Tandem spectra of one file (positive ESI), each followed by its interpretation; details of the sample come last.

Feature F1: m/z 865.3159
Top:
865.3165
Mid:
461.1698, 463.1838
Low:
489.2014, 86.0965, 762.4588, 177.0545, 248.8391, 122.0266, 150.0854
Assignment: No annotation. Eluted at 235 s.

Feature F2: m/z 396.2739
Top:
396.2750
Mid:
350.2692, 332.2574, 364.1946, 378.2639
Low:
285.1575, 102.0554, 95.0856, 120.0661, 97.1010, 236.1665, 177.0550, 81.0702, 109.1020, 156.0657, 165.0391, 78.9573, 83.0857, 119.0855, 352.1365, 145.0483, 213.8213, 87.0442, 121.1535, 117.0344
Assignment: The ion is C22H38NO5+. Likely class: Carboxylic acids and derivatives. (p = 0.98). Eluted at 235 s.
Fragment ions: 81.0702 C6H9+; 83.0857 C6H11+; 87.0442 C4H7O2+; 95.0856 C7H11+; 97.1010 C7H13+; 102.0554 C4H8NO2+; 109.1020 C8H13+; 117.0344 C8H5O+; 119.0855 C9H11+; 120.0661 C4H10NO3+; 156.0657 C7H10NO3+; 177.0550 C10H9O3+; 285.1575 C14H23NO5+•; 332.2574 C21H34NO2+ (loss of CH2O2 + H2O); 350.2692 C21H36NO3+ (loss of CH2O2); 378.2639 C22H36NO4+ (loss of H2O); 396.2750 C22H38NO5+ (precursor)

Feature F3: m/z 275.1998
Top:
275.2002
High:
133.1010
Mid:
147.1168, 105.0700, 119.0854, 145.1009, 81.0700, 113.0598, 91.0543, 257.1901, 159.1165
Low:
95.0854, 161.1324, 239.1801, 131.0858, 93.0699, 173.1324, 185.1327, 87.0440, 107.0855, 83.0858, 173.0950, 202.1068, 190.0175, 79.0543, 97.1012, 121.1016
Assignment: The ion is C18H27O2+. Likely class: Fatty Acyls. (p = 1.00). Eluted at 242 s.
Fragment ions: 79.0543 C6H7+ (loss of C12H20O2); 81.0700 C6H9+ (loss of C12H18O2); 83.0858 C6H11+ (loss of C12H16O2); 87.0440 C4H7O2+ (loss of C14H20); 91.0543 C7H7+ (loss of C11H20O2); 93.0699 C7H9+ (loss of C11H18O2); 95.0854 C7H11+ (loss of C11H16O2); 97.1012 C7H13+ (loss of C11H14O2); 105.0700 C8H9+ (loss of C10H18O2); 107.0855 C8H11+ (loss of C10H16O2); 113.0598 C6H9O2+ (loss of C12H18); 119.0854 C9H11+ (loss of C9H16O2); 121.1016 C9H13+ (loss of C9H14O2); 131.0858 C10H11+ (loss of C8H16O2); 133.1010 C10H13+ (loss of C8H14O2); 145.1009 C11H13+ (loss of C7H14O2); 147.1168 C11H15+ (loss of C7H12O2); 159.1165 C12H15+ (loss of C6H12O2); 161.1324 C12H17+ (loss of C6H10O2); 173.1324 C13H17+ (loss of C5H10O2); 185.1327 C14H17+ (loss of C4H10O2); 239.1801 C18H23+ (loss of 2 H2O); 257.1901 C18H25O+ (loss of H2O); 275.2002 C18H27O2+ (precursor)

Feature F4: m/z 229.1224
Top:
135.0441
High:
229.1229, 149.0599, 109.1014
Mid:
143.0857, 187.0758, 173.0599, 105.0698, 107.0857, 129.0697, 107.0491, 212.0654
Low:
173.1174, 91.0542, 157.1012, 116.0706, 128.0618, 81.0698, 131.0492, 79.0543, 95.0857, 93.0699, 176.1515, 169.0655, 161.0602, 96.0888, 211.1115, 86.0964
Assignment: The ion is C15H17O2+. (p = 0.99). Eluted at 244 s.
Fragment ions: 81.0698 C6H9+ (loss of C9H8O2); 91.0542 C7H7+ (loss of C8H10O2); 105.0698 C8H9+ (loss of C7H8O2); 107.0491 C7H7O+ (loss of C8H10O); 107.0857 C8H11+ (loss of C7H6O2); 109.1014 C8H13+ (loss of C7H4O2); 129.0697 C10H9+ (loss of C5H8O2); 135.0441 C8H7O2+ (loss of C7H10); 143.0857 C11H11+ (loss of C4H6O2); 149.0599 C9H9O2+ (loss of C6H8); 157.1012 C12H13+ (loss of C3H4O2); 173.0599 C11H9O2+ (loss of C4H8); 187.0758 C12H11O2+ (loss of C3H6); 229.1229 C15H17O2+ (precursor)

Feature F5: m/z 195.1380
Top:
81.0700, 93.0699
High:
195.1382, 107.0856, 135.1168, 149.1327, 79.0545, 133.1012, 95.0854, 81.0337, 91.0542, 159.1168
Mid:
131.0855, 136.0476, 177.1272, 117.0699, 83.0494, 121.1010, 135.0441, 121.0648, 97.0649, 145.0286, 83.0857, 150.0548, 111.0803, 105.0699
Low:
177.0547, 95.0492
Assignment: The ion is C12H19O2+. (p = 1.00). Eluted at 247 s.
Fragment ions: 79.0545 C6H7+ (loss of C6H12O2); 81.0337 C5H5O+ (loss of C7H14O); 81.0700 C6H9+ (loss of C6H10O2); 83.0494 C5H7O+ (loss of C7H12O); 83.0857 C6H11+ (loss of C6H8O2); 91.0542 C7H7+ (loss of C5H12O2); 93.0699 C7H9+ (loss of C5H10O2); 95.0492 C6H7O+ (loss of C6H12O); 95.0854 C7H11+ (loss of C5H8O2); 97.0649 C6H9O+ (loss of C6H10O); 105.0699 C8H9+ (loss of C4H10O2); 107.0856 C8H11+ (loss of C4H8O2); 111.0803 C7H11O+ (loss of C5H8O); 117.0699 C9H9+ (loss of C3H10O2); 121.0648 C8H9O+ (loss of C4H10O); 121.1010 C9H13+ (loss of C3H6O2); 131.0855 C10H11+ (loss of C2H8O2); 133.1012 C10H13+ (loss of C2H6O2); 135.1168 C10H15+ (loss of C2H4O2); 149.1327 C11H17+ (loss of CH2O2); 159.1168 C12H15+ (loss of 2 H2O); 177.1272 C12H17O+ (loss of H2O); 195.1382 C12H19O2+ (precursor)

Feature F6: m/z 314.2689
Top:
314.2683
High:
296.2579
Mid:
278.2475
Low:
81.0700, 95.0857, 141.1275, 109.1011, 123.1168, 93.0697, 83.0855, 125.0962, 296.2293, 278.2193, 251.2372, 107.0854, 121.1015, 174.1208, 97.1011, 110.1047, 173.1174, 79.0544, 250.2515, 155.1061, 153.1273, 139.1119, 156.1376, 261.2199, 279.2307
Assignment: The ion is C18H36NO3+. (p = 0.99). Eluted at 247 s.
Fragment ions: 81.0700 C6H9+; 83.0855 C6H11+; 93.0697 C7H9+; 95.0857 C7H11+; 107.0854 C8H11+; 109.1011 C8H13+; 121.1015 C9H13+ (loss of C9H23NO3); 123.1168 C9H15+ (loss of C9H21NO3); 125.0962 C8H13O+ (loss of C10H23NO2); 141.1275 C9H17O+ (loss of C9H19NO2); 251.2372 C17H31O+ (loss of CH5NO2); 278.2475 C18H32NO+ (loss of 2 H2O); 296.2579 C18H34NO2+ (loss of H2O); 314.2683 C18H36NO3+ (precursor)

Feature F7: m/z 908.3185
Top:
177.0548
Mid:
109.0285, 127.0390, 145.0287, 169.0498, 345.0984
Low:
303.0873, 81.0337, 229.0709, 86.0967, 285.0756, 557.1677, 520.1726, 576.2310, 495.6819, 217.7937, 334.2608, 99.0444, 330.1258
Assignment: Ion C42H54NO21+, likely [M+NH4]+ of C42H50O21; structure open. (p = 0.91). Eluted at 250 s.
Fragment ions: 109.0285 C6H5O2+; 127.0390 C6H7O3+; 145.0287 C9H5O2+; 169.0498 C8H9O4+; 177.0548 C10H9O3+; 345.0984 C18H17O7+

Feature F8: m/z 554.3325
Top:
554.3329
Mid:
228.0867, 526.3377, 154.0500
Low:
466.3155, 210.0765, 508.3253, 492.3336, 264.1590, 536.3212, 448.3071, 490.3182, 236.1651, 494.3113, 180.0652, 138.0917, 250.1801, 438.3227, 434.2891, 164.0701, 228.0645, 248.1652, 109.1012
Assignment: Tentative composition C29H48NO9+. (p = 0.51). Eluted at 251 s.
Fragment ions: 138.0917 C8H12NO+; 154.0500 C7H8NO3+; 180.0652 C9H10NO3+; 210.0765 C10H12NO4+; 228.0867 C10H14NO5+; 236.1651 C14H22NO2+; 250.1801 C15H24NO2+; 264.1590 C15H22NO3+; 434.2891 C25H40NO5+ (loss of C4H8O4); 438.3227 C25H44NO5+ (loss of C4H4O4); 448.3071 C26H42NO5+ (loss of C3H6O4); 466.3155 C26H44NO6+ (loss of C3H4O3); 490.3182 C28H44NO6+ (loss of CH2O2 + H2O); 492.3336 C28H46NO6+ (loss of CH2O3); 494.3113 C27H44NO7+ (loss of C2H4O2); 508.3253 C28H46NO7+ (loss of CH2O2); 526.3377 C28H48NO8+ (loss of CO); 536.3212 C29H46NO8+ (loss of H2O); 554.3329 C29H48NO9+ (precursor)

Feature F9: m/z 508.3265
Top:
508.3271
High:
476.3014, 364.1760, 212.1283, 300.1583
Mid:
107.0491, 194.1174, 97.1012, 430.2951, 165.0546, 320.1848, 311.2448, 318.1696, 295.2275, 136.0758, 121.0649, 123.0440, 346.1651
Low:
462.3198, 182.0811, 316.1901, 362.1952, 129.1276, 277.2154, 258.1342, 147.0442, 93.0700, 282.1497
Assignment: Tentative composition C28H46NO7+. (p = 0.81). Eluted at 251 s.
Fragment ions: 93.0700 C7H9+; 97.1012 C7H13+; 107.0491 C7H7O+; 121.0649 C8H9O+; 123.0440 C7H7O2+; 129.1276 C8H17O+; 136.0758 C8H10NO+; 147.0442 C9H7O2+; 165.0546 C9H9O3+; 182.0811 C9H12NO3+; 194.1174 C11H16NO2+; 212.1283 C11H18NO3+; 258.1342 C12H20NO5+; 277.2154 C18H29O2+; 295.2275 C18H31O3+; 300.1583 C15H24O6+•; 316.1901 C19H26NO3+ (loss of C9H20O4); 318.1696 C18H24NO4+ (loss of C10H22O3); 320.1848 C18H26NO4+ (loss of C10H20O3); 362.1952 C20H28NO5+ (loss of C8H18O2); 364.1760 C19H26NO6+ (loss of C9H20O); 430.2951 C26H40NO4+ (loss of C2H6O3); 462.3198 C27H44NO5+ (loss of CH2O2); 476.3014 C27H42NO6+ (loss of CH4O); 508.3271 C28H46NO7+ (precursor)

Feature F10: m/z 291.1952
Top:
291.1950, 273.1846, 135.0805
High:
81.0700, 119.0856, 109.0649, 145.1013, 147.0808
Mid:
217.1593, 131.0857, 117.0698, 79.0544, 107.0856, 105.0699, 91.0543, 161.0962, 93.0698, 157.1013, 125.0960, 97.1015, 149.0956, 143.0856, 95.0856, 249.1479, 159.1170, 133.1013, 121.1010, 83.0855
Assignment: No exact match. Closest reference: FA 18:2;O3 ([M+H-2H2O]+ 293.2111), shifted by -2.0157 (-H2). That gives C18H27O3+. The link is tentative. Eluted at 254 s.
Fragment ions: 79.0544 C6H7+; 81.0700 C6H9+; 83.0855 C6H11+; 91.0543 C7H7+; 93.0698 C7H9+ (loss of C11H18O3); 95.0856 C7H11+ (loss of C11H16O3); 97.1015 C7H13+ (loss of C11H14O3); 105.0699 C8H9+ (loss of C10H18O3); 107.0856 C8H11+ (loss of C10H16O3); 109.0649 C7H9O+ (loss of C11H18O2); 117.0698 C9H9+ (loss of C9H18O3); 119.0856 C9H11+ (loss of C9H16O3); 121.1010 C9H13+ (loss of C9H14O3); 125.0960 C8H13O+ (loss of C10H14O2); 131.0857 C10H11+ (loss of C8H16O3); 133.1013 C10H13+ (loss of C8H14O3); 135.0805 C9H11O+ (loss of C9H16O2); 143.0856 C11H11+ (loss of C7H16O3); 145.1013 C11H13+ (loss of C7H14O3); 147.0808 C10H11O+ (loss of C8H16O2); 149.0956 C10H13O+ (loss of C8H14O2); 157.1013 C12H13+ (loss of C6H14O3); 159.1170 C12H15+ (loss of C6H12O3); 161.0962 C11H13O+ (loss of C7H14O2); 273.1846 C18H25O2+ (loss of H2O); 291.1950 C18H27O3+ (precursor)

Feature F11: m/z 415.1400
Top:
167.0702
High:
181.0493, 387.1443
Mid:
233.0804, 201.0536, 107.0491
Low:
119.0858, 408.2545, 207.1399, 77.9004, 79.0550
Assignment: The ion is C22H23O8+. (p = 0.99). Eluted at 256 s.
Fragment ions: 79.0550 C6H7+; 107.0491 C7H7O+; 119.0858 C9H11+; 167.0702 C9H11O3+; 181.0493 C9H9O4+; 233.0804 C13H13O4+ (loss of C9H10O4); 387.1443 C21H23O7+ (loss of CO)
Candidates, with the chance of each: COc1cc(C=C(C=O)C(C=O)=Cc2cc(OC)c(O)c(OC)c2)cc(OC)c1O as [M+H]+ (19%); C=C(C(=O)c1cc(OC)c(O)c(OC)c1)C(CO)C(=O)c1cc(OC)c(O)c(OC)c1 as [M+H-H2O]+ (7%); COc1cc(C2OC(=O)C3C(c4cc(OC)c(O)c(OC)c4)OCC23)cc(OC)c1O as [M+H-H2O]+ (in silico) (4%); something else (70%)

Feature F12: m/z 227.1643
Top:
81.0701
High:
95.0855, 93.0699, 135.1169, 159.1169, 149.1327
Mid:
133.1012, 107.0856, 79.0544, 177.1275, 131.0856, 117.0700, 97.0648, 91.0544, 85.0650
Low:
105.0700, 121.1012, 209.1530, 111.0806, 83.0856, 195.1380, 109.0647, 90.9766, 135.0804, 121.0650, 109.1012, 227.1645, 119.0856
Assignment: The ion is C13H23O3+. (p = 1.00). Eluted at 257 s.
Fragment ions: 79.0544 C6H7+ (loss of C7H16O3); 81.0701 C6H9+ (loss of C7H14O3); 83.0856 C6H11+ (loss of C7H12O3); 85.0650 C5H9O+ (loss of C8H14O2); 91.0544 C7H7+ (loss of C6H16O3); 93.0699 C7H9+ (loss of C6H14O3); 95.0855 C7H11+ (loss of C6H12O3); 97.0648 C6H9O+ (loss of C7H14O2); 105.0700 C8H9+ (loss of C5H14O3); 107.0856 C8H11+ (loss of C5H12O3); 109.0647 C7H9O+ (loss of C6H14O2); 109.1012 C8H13+ (loss of C5H10O3); 111.0806 C7H11O+ (loss of C6H12O2); 117.0700 C9H9+ (loss of C4H14O3); 121.0650 C8H9O+ (loss of C5H14O2); 121.1012 C9H13+ (loss of C4H10O3); 131.0856 C10H11+ (loss of C3H12O3); 133.1012 C10H13+ (loss of C3H10O3); 135.1169 C10H15+ (loss of C3H8O3); 149.1327 C11H17+ (loss of C2H6O3); 159.1169 C12H15+ (loss of CH8O3); 177.1275 C12H17O+ (loss of CH6O2); 195.1380 C12H19O2+ (loss of CH4O); 209.1530 C13H21O2+ (loss of H2O); 227.1645 C13H23O3+ (precursor)

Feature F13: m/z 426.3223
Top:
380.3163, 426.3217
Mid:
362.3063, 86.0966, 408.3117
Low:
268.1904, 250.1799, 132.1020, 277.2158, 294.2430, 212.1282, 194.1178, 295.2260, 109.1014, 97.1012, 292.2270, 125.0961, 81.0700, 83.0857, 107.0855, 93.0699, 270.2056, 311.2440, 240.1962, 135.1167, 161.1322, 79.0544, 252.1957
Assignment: Ion C24H44NO5+, likely [M+H]+ of C24H43NO5; structure open. (p = 0.90). Eluted at 261 s.
Fragment ions: 86.0966 C5H12N+; 132.1020 C6H14NO2+; 194.1178 C11H16NO2+; 212.1282 C11H18NO3+; 250.1799 C15H24NO2+ (loss of C9H20O3); 268.1904 C15H26NO3+ (loss of C9H18O2); 277.2158 C18H29O2+ (loss of C6H15NO3); 294.2430 C18H32NO2+ (loss of C6H12O3); 295.2260 C18H31O3+ (loss of C6H13NO2); 362.3063 C23H40NO2+ (loss of CH2O2 + H2O); 380.3163 C23H42NO3+ (loss of CH2O2); 408.3117 C24H42NO4+ (loss of H2O); 426.3217 C24H44NO5+ (precursor)

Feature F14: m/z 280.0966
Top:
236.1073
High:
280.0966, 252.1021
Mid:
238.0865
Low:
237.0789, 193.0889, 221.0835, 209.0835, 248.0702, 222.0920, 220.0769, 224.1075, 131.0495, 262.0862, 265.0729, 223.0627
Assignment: Tentative composition C17H14NO3+. (p = 0.69). Eluted at 262 s.
Fragment ions: 236.1073 C16H14NO+ (loss of CO2); 238.0865 C15H12NO2+ (loss of C2H2O); 252.1021 C16H14NO2+ (loss of CO); 280.0966 C17H14NO3+ (precursor)

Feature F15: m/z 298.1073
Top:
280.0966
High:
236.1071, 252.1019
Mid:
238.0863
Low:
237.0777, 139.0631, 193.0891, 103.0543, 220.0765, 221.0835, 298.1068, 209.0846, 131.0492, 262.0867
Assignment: Tentative composition C17H16NO4+. (p = 0.57). Eluted at 262 s.
Fragment ions: 236.1071 C16H14NO+ (loss of CH2O3); 238.0863 C15H12NO2+ (loss of C2H4O2); 252.1019 C16H14NO2+ (loss of CH2O2); 280.0966 C17H14NO3+ (loss of H2O); 298.1068 C17H16NO4+ (precursor)

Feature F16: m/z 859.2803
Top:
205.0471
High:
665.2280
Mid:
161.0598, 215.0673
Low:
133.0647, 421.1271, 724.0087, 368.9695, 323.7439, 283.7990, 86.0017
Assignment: No confident match or formula. Eluted at 263 s.

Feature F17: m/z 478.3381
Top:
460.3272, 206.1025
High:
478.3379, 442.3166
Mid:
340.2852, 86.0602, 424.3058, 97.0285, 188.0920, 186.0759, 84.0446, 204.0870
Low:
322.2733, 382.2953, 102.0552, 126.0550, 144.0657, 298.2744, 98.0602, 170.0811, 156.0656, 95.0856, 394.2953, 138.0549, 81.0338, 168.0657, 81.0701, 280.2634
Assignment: Ion C24H48NO8+, likely [M+H]+ of C24H47NO8; structure open. (p = 0.96). Eluted at 268 s.
Fragment ions: 81.0338 C5H5O+; 81.0701 C6H9+; 84.0446 C4H6NO+; 86.0602 C4H8NO+; 95.0856 C7H11+; 97.0285 C5H5O2+; 98.0602 C5H8NO+; 102.0552 C4H8NO2+; 126.0550 C6H8NO2+; 138.0549 C7H8NO2+; 144.0657 C6H10NO3+; 156.0656 C7H10NO3+; 168.0657 C8H10NO3+; 170.0811 C8H12NO3+; 186.0759 C8H12NO4+; 188.0920 C8H14NO4+; 204.0870 C8H14NO5+; 206.1025 C8H16NO5+; 280.2634 C18H34NO+ (loss of C6H14O7); 298.2744 C18H36NO2+ (loss of C6H12O6); 340.2852 C20H38NO3+ (loss of C4H10O5); 382.2953 C22H40NO4+ (loss of C2H8O4); 394.2953 C23H40NO4+ (loss of CH8O4); 424.3058 C24H42NO5+ (loss of 3 H2O); 442.3166 C24H44NO6+ (loss of 2 H2O); 460.3272 C24H46NO7+ (loss of H2O); 478.3379 C24H48NO8+ (precursor)

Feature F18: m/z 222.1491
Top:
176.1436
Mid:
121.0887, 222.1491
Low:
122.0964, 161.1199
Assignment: The ion is C13H20NO2+. Likely class: Carboxylic acids and derivatives. (p = 1.00). Eluted at 268 s.
Fragment ions: 121.0887 C8H11N+•; 176.1436 C12H18N+ (loss of CH2O2); 222.1491 C13H20NO2+ (precursor)

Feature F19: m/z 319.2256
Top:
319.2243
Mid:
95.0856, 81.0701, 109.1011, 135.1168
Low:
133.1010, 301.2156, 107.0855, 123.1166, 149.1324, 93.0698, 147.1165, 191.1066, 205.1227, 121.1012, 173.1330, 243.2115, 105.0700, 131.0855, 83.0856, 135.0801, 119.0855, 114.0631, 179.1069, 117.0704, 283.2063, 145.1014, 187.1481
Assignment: Unknown. Eluted at 269 s.

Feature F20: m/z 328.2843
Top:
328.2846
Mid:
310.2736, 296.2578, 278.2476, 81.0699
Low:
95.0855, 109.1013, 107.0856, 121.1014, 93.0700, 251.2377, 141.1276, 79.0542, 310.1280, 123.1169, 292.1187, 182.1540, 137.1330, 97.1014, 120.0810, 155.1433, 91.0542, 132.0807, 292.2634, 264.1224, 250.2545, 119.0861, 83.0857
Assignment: The ion is C19H38NO3+. (p = 1.00). Eluted at 272 s.
Fragment ions: 79.0542 C6H7+; 81.0699 C6H9+; 83.0857 C6H11+; 91.0542 C7H7+; 93.0700 C7H9+; 95.0855 C7H11+; 97.1014 C7H13+; 107.0856 C8H11+; 109.1013 C8H13+; 119.0861 C9H11+; 120.0810 C8H10N+; 121.1014 C9H13+; 123.1169 C9H15+; 132.0807 C9H10N+ (loss of C10H28O3); 137.1330 C10H17+ (loss of C9H21NO3); 141.1276 C9H17O+ (loss of C10H21NO2); 155.1433 C10H19O+ (loss of C9H19NO2); 182.1540 C11H20NO+ (loss of C8H18O2); 251.2377 C17H31O+ (loss of C2H7NO2); 278.2476 C18H32NO+ (loss of CH6O2); 292.2634 C19H34NO+ (loss of 2 H2O); 296.2578 C18H34NO2+ (loss of CH4O); 310.2736 C19H36NO2+ (loss of H2O); 328.2846 C19H38NO3+ (precursor)
Candidates for C19H37NO3 [M+H]+, with the chance of each: methyl 12-(5-hydroxy-6-methylpiperidin-2-yl)dodecanoate, COC(=O)CCCCCCCCCCCC1CCC(O)C(C)N1 (8%); CCCCCCC(O)CC1NC1CCCCCCCC(=O)OC (3%); something else (89%)

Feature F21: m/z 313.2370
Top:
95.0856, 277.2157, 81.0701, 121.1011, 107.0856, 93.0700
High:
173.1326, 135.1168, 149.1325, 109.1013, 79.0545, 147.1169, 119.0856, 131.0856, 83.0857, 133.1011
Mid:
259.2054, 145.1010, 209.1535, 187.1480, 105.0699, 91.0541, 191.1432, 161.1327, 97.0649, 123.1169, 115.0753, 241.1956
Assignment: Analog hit: PGE1 alcohol | CCCCCC(O)C=CC1C(O)CC(=O)C1CCCCCCCO | [M+H]+ | delta -28.0313 | -C2H4. Formula C18H32O4, [M+H]+. The link is tentative. Eluted at 274 s.
Fragment ions: 79.0545 C6H7+; 81.0701 C6H9+; 83.0857 C6H11+; 91.0541 C7H7+; 93.0700 C7H9+; 95.0856 C7H11+; 97.0649 C6H9O+; 105.0699 C8H9+; 107.0856 C8H11+; 109.1013 C8H13+; 119.0856 C9H11+ (loss of C9H22O4); 121.1011 C9H13+ (loss of C9H20O4); 131.0856 C10H11+ (loss of C8H22O4); 133.1011 C10H13+ (loss of C8H20O4); 135.1168 C10H15+ (loss of C8H18O4); 147.1169 C11H15+ (loss of C7H18O4); 149.1325 C11H17+ (loss of C7H16O4); 161.1327 C12H17+ (loss of C6H16O4); 241.1956 C18H25+ (loss of H8O4); 259.2054 C18H27O+ (loss of 3 H2O); 277.2157 C18H29O2+ (loss of 2 H2O)

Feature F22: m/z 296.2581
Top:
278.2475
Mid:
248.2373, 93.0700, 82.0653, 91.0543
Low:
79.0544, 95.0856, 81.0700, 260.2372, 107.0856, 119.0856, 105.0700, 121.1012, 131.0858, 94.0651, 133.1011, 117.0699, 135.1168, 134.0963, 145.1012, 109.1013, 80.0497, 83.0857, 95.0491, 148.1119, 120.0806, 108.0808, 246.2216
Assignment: The ion is C18H34NO2+. (p = 1.00) Possibly an in-source product of F20. Eluted at 274 s.
Fragment ions: 79.0544 C6H7+; 81.0700 C6H9+; 82.0653 C5H8N+; 91.0543 C7H7+; 93.0700 C7H9+; 95.0856 C7H11+; 105.0700 C8H9+ (loss of C10H25NO2); 107.0856 C8H11+ (loss of C10H23NO2); 119.0856 C9H11+ (loss of C9H23NO2); 121.1012 C9H13+ (loss of C9H21NO2); 131.0858 C10H11+ (loss of C8H23NO2); 248.2373 C17H30N+ (loss of CH4O2); 260.2372 C18H30N+ (loss of 2 H2O); 278.2475 C18H32NO+ (loss of H2O)

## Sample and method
Organism or sample type: Zea mays, Bacillus subtilis
Acquired on: Q-Exactive
Preparation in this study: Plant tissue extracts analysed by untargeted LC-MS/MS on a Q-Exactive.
Run details: material: seed; time: time point T4
Data set: Corn Time Laps II
Accession: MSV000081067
